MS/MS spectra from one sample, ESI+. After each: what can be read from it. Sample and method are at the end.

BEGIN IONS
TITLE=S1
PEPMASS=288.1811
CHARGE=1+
239.1278 100 C13H19O4+ loss of CH7NO
221.1173 84 C13H17O3+ loss of CH9NO2
203.1064 52 C13H15O2+ loss of CH11NO3
175.1116 37 C12H15O+
193.1221 35 C12H17O2+ loss of C2H9NO3
111.0443 18 C6H7O2+
123.0805 17
235.1332 13 C14H19O3+ loss of 2 H2O + NH3
271.1540 12 C14H23O5+ loss of NH3
133.1011 11 C10H13+
161.0959 11 C11H13O+
179.1065 9 C11H15O2+
253.1436 9 C14H21O4+ loss of H2O + NH3
185.0961 8 C13H13O+
END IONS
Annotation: The ion is C14H26NO5+. (p = 1.00). Eluted at 361 s.

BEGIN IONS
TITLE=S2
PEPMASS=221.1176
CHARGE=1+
221.1169 100 C13H17O3+ (precursor)
203.1063 38 C13H15O2+ loss of H2O
161.0960 34 C11H13O+ loss of C2H4O2
179.1065 26 C11H15O2+ loss of C2H2O
175.1115 25 C12H15O+ loss of CH2O2
133.1011 20 C10H13+ loss of C3H4O3
189.0544 17
161.0597 15 C10H9O2+ loss of C3H8O
193.1219 15 C12H17O2+ loss of CO
119.0857 13 C9H11+
147.0805 11 C10H11O+ loss of C3H6O2
105.0702 9 C8H9+
189.0903 8 C12H13O2+ loss of CH4O
147.1170 8 C11H15+ loss of C2H2O3
END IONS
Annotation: The ion is C13H17O3+. (p = 1.00). Eluted at 358 s.

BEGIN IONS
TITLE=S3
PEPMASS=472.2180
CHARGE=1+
59.0494 100 C3H7O+
405.1557 64 C21H25O8+ loss of CH9NO2
437.1846 64
423.1704 57
345.1336 54 C19H21O6+
359.1490 53 C20H23O6+
377.1613 53 C20H25O7+ loss of C2H9NO3
299.1282 44
363.1442 41 C19H23O7+
317.1385 39
419.1671 37
327.1228 33 C19H19O5+
387.1431 32 C21H23O7+ loss of CH11NO3
455.1998 32
END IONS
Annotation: The ion is C22H34NO10+. (p = 0.99). Eluted at 358 s.

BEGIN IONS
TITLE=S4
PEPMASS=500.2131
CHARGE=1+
201.1117 100 C10H17O4+
465.1680 54
405.1537 53 C21H25O8+ loss of C2H9NO3
433.1455 51
451.1604 39 C22H27O10+ loss of CH7NO
387.1418 36
373.1257 34
359.1491 33 C20H23O6+
423.1678 32
355.1175 30 C20H19O6+
327.1223 30
345.1339 29
437.1859 28
169.0860 28 C9H13O3+
END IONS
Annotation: The ion is C23H34NO11+. (p = 0.90). Eluted at 353 s.

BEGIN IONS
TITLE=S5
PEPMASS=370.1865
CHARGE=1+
338.1610 100 C17H24NO6+ loss of CH4O
353.1595 88 C18H25O7+ loss of NH3
335.1490 75 C18H23O6+ loss of H2O + NH3
264.1233 70 C14H18NO4+
321.1338 60 C17H21O6+ loss of CH7NO
275.1278 51 C16H19O4+ loss of C2H9NO3
303.1230 42 C17H19O5+ loss of CH9NO2
307.1541 38 C17H23O5+ loss of CH5NO2
293.1385 36 C16H21O5+ loss of C2H7NO2
370.1860 35 C18H28NO7+ (precursor)
306.1333 35 C16H20NO5+ loss of C2H8O2
257.1173 30 C16H17O3+
317.1385 28 C18H21O5+ loss of 2 H2O + NH3
215.1067 26
END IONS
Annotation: The ion is C18H28NO7+. (p = 0.99). Eluted at 362 s.

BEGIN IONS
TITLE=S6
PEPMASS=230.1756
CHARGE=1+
195.1377 100 C12H19O2+ loss of H2O + NH3
177.1272 30 C12H17O+ loss of 2 H2O + NH3
213.1483 21 C12H21O3+ loss of NH3
135.1168 13 C10H15+ loss of C2H9NO3
119.0856 13 C9H11+
149.1325 11 C11H17+ loss of CH7NO3
159.1167 8 C12H15+ loss of H9NO3
113.0599 8 C6H9O2+
198.1487 8 C11H20NO2+ loss of CH4O
156.1015 5 C8H14NO2+ loss of C4H10O
133.1010 5 C10H13+ loss of C2H11NO3
137.0959 4 C9H13O+ loss of C3H11NO2
180.1101 4
93.0701 4
END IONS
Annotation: Likely formula C12H20O3 ([M+NH4]+, ion C12H24NO3+). Likely class: Lactones. (p = 0.93). Eluted at 356 s.

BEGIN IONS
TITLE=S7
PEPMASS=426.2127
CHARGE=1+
391.1753 100 C21H27O7+ loss of H2O + NH3
409.1858 70 C21H29O8+ loss of NH3
331.1546 59 C19H23O5+ loss of C2H9NO3
377.1599 55 C20H25O7+ loss of CH7NO
359.1492 55 C20H23O6+ loss of CH9NO2
373.1647 48 C21H25O6+ loss of 2 H2O + NH3
313.1436 48 C19H21O4+
345.1701 45 C20H25O5+ loss of CH7NO3
377.1220 40
409.1463 39
363.1815 38 C20H27O6+ loss of CH5NO2
317.1386 33 C18H21O5+
285.1487 32 C18H21O3+
331.1176 31 C18H19O6+ loss of C3H13NO2
END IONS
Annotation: Likely formula C21H28O8 ([M+NH4]+, ion C21H32NO8+). (p = 0.96). Eluted at 361 s.

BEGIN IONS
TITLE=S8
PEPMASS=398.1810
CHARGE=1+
381.1535 100 C19H25O8+ loss of NH3
363.1431 85 C19H23O7+ loss of H2O + NH3
363.1812 79
349.1284 68 C18H21O7+ loss of CH7NO
303.1231 68 C17H19O5+ loss of C2H9NO3
335.1492 53 C18H23O6+ loss of CH5NO2
331.1177 50 C18H19O6+ loss of CH9NO2
321.1336 45 C17H21O6+ loss of C2H7NO2
345.1700 42
275.1279 41 C16H19O4+
131.0703 40 C6H11O3+
381.1923 38
303.1591 36 C18H23O4+ loss of CH5NO4
285.1122 36 C17H17O4+
END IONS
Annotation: Likely formula C19H24O8 ([M+NH4]+, ion C19H28NO8+). (p = 0.98). Eluted at 358 s.

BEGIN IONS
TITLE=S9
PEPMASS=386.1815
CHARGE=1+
337.1284 100 C17H21O7+ loss of CH7NO
351.1435 95 C18H23O7+ loss of H2O + NH3
291.1229 87 C16H19O5+ loss of C2H9NO3
319.1179 74 C17H19O6+ loss of CH9NO2
369.1540 72 C18H25O8+ loss of NH3
351.1809 51
231.1020 50
323.1491 48 C17H23O6+ loss of CH5NO2
309.1337 48 C16H21O6+ loss of C2H7NO2
259.0969 44 C15H15O4+
277.1072 42 C15H17O5+
263.1281 42 C15H19O4+
350.2689 41
273.1124 41 C16H17O4+
END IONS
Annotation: Likely formula C18H24O8 ([M+NH4]+, ion C18H28NO8+). (p = 0.96). Eluted at 359 s.

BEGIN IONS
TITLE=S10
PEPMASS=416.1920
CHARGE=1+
381.1537 100 C19H25O8+ loss of H2O + NH3
321.1334 74 C17H21O6+ loss of C2H9NO3
349.1281 70 C18H21O7+ loss of CH9NO2
367.1385 68 C18H23O8+ loss of CH7NO
399.1639 56 C19H27O9+ loss of NH3
289.1073 51 C16H17O5+
303.1227 50 C17H19O5+
307.1179 49 C16H19O6+
339.1439 45 C17H23O7+ loss of C2H7NO2
261.1122 45
353.1595 43 C18H25O7+ loss of CH5NO2
293.1387 36 C16H21O5+
247.0963 35
279.1228 33 C15H19O5+
END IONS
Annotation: Likely formula C19H26O9 ([M+NH4]+, ion C19H30NO9+). (p = 0.98). Eluted at 353 s.

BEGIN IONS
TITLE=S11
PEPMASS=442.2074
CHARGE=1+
407.1698 100 C21H27O8+ loss of H2O + NH3
375.1439 69 C20H23O7+ loss of CH9NO2
393.1546 68 C20H25O8+ loss of CH7NO
347.1492 65 C19H23O6+ loss of C2H9NO3
425.1858 53
315.1230 48 C18H19O5+
329.1389 45 C19H21O5+
287.1279 42
365.1602 41 C19H25O7+ loss of C2H7NO2
379.1756 41 C20H27O7+ loss of CH5NO2
301.1436 40 C18H21O4+
361.1649 40 C20H25O6+ loss of CH7NO3
389.1556 39
333.1335 32 C18H21O6+
END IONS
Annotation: Likely formula C21H28O9 ([M+NH4]+, ion C21H32NO9+). (p = 0.96). Eluted at 358 s.

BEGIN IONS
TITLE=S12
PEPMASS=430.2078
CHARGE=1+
395.1717 100 C20H27O8+ loss of H2O + NH3
363.1440 98 C19H23O7+ loss of CH9NO2
335.1496 84 C18H23O6+ loss of C2H9NO3
381.1548 83 C19H25O8+ loss of CH7NO
303.1232 74 C17H19O5+
321.1341 57 C17H21O6+
413.1856 52
367.1777 50
317.1387 49 C18H21O5+
377.1580 48 C20H25O7+ loss of 2 H2O + NH3
257.1173 47
381.1169 46
349.1276 45 C18H21O7+ loss of C2H11NO2
345.1335 44 C19H21O6+ loss of CH11NO3
END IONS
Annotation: Likely formula C20H28O9 ([M+NH4]+, ion C20H32NO9+). (p = 0.98). Eluted at 362 s.

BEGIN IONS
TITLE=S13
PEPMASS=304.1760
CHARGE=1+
237.1122 100 C13H17O4+ loss of CH9NO2
177.0908 28 C11H13O2+
195.1013 24 C11H15O3+
163.0752 17 C10H11O2+
223.0966 17 C12H15O4+ loss of C2H11NO2
205.0859 15 C12H13O3+ loss of C2H13NO3
269.1383 15 C14H21O5+ loss of H2O + NH3
181.0857 11
255.1226 9 C13H19O5+ loss of CH7NO
209.1171 7 C12H17O3+ loss of C2H9NO3
121.0648 7 C8H9O+
149.0961 5 C10H13O+
219.1019 3
193.0857 3
END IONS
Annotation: Likely formula C14H22O6 ([M+NH4]+, ion C14H26NO6+). (p = 0.99). Eluted at 357 s.

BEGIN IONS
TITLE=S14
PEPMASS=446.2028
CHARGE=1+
379.1378 100 C19H23O8+ loss of CH9NO2
351.1439 82 C18H23O7+ loss of C2H9NO3
397.1496 76 C19H25O9+ loss of CH7NO
411.1632 75 C20H27O9+ loss of H2O + NH3
319.1177 70 C17H19O6+
291.1228 59
337.1282 57 C17H21O7+
273.1123 51
365.1234 49 C18H21O8+ loss of C2H11NO2
347.1125 47 C18H19O7+ loss of C2H13NO3
429.1798 45
333.1335 45 C18H21O6+
301.1069 41 C17H17O5+
231.1009 39 C14H15O3+
END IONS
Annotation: Likely formula C20H28O10 ([M+NH4]+, ion C20H32NO10+). (p = 0.95). Eluted at 354 s.

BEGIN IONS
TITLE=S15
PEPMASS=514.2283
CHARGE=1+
479.1937 100 C24H31O10+ loss of H2O + NH3
447.1675 66 C23H27O9+ loss of CH9NO2
419.1741 64
401.1599 63 C22H25O7+
461.1736 61
465.1832 58
369.1330 47 C21H21O6+
327.1227 44
387.1459 44 C21H23O7+
359.1493 42
497.2031 40 C24H33O11+ loss of NH3
373.1276 40
433.1453 40
299.1280 39
END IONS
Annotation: Likely formula C24H32O11 ([M+NH4]+, ion C24H36NO11+). (p = 0.93). Eluted at 361 s.

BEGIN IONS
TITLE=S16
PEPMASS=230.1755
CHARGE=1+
195.1378 100 C12H19O2+ loss of H2O + NH3
114.0916 82
137.0960 29 C9H13O+ loss of C3H11NO2
177.1273 28 C12H17O+ loss of 2 H2O + NH3
121.1013 21 C9H13+
149.1325 17 C11H17+ loss of CH7NO3
213.1484 17 C12H21O3+ loss of NH3
146.1176 16
119.0857 7 C9H11+
109.1014 6 C8H13+
111.0807 6 C7H11O+
85.0650 5 C5H9O+
135.1168 5 C10H15+ loss of C2H9NO3
69.0699 4 C5H9+
END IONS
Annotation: The ion is C12H24NO3+. Likely class: Lactones. (p = 1.00). Eluted at 363 s.

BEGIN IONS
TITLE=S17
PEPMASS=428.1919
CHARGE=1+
393.1534 100 C20H25O8+ loss of H2O + NH3
379.1382 88 C19H23O8+ loss of CH7NO
333.1332 70 C18H21O6+ loss of C2H9NO3
411.1591 67
361.1276 67 C19H21O7+ loss of CH9NO2
59.0494 59 C3H7O+
351.1435 56 C18H23O7+ loss of C2H7NO2
393.1921 49
273.1122 48
315.1226 47 C18H19O5+
319.1181 46 C17H19O6+
301.1072 44 C17H17O5+
375.1829 44
365.1595 42 C19H25O7+ loss of CH5NO2
END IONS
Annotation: Likely formula C20H26O9 ([M+NH4]+, ion C20H30NO9+). (p = 0.97). Eluted at 356 s.

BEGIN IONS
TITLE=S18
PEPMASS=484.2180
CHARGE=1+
449.1790 100 C23H29O9+ loss of H2O + NH3
435.1691 72
417.1538 71 C22H25O8+ loss of CH9NO2
389.1611 67 C21H25O7+ loss of C2H9NO3
467.1921 59 C23H31O10+ loss of NH3
371.1487 56 C21H23O6+
200.1275 54 C10H18NO3+
343.1544 52 C20H23O5+
357.1335 50 C20H21O6+
329.1384 48
431.1627 42
311.1276 41
399.1402 36
375.1442 35 C20H23O7+
END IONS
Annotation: The ion is C23H34NO10+. (p = 1.00). Eluted at 356 s.

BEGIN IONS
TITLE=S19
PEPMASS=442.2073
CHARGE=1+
407.1684 100 C21H27O8+ loss of H2O + NH3
393.1561 87 C20H25O8+ loss of CH7NO
347.1491 84 C19H23O6+ loss of C2H9NO3
375.1439 77 C20H23O7+ loss of CH9NO2
425.1855 56
315.1229 50 C18H19O5+
287.1278 47
117.0548 46 C5H9O3+
365.1601 46 C19H25O7+ loss of C2H7NO2
329.1387 45 C19H21O5+
333.1334 42 C18H21O6+
379.1756 42 C20H27O7+ loss of CH5NO2
59.0493 41 C3H7O+
389.1546 40
END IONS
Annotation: Likely formula C21H28O9 ([M+NH4]+, ion C21H32NO9+). (p = 0.96). Eluted at 363 s.

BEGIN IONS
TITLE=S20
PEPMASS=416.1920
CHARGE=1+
367.1409 100 C18H23O8+ loss of CH7NO
381.1561 90 C19H25O8+ loss of H2O + NH3
321.1354 89
349.1301 87 C18H21O7+ loss of CH9NO2
289.1089 74 C16H17O5+
339.1462 71
307.1196 59
399.1629 56
381.1936 54
353.1619 53
261.1137 52
303.1248 47
229.0866 46
247.0966 43
END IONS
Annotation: The ion is C19H30NO9+. (p = 1.00). Eluted at 360 s.

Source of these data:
Listed for the study as a whole: environmental samples, Synechococcus
Mass spectrometer: Q Exactive
Study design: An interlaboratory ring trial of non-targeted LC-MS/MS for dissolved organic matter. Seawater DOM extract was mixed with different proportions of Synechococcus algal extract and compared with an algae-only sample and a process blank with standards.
This injection: method: positive mode, Q Exactive, MS2 DDA; material: marine DOM extract only
Dataset: DOM LCMS Interlab Ring Trial - Lab 2
MassIVE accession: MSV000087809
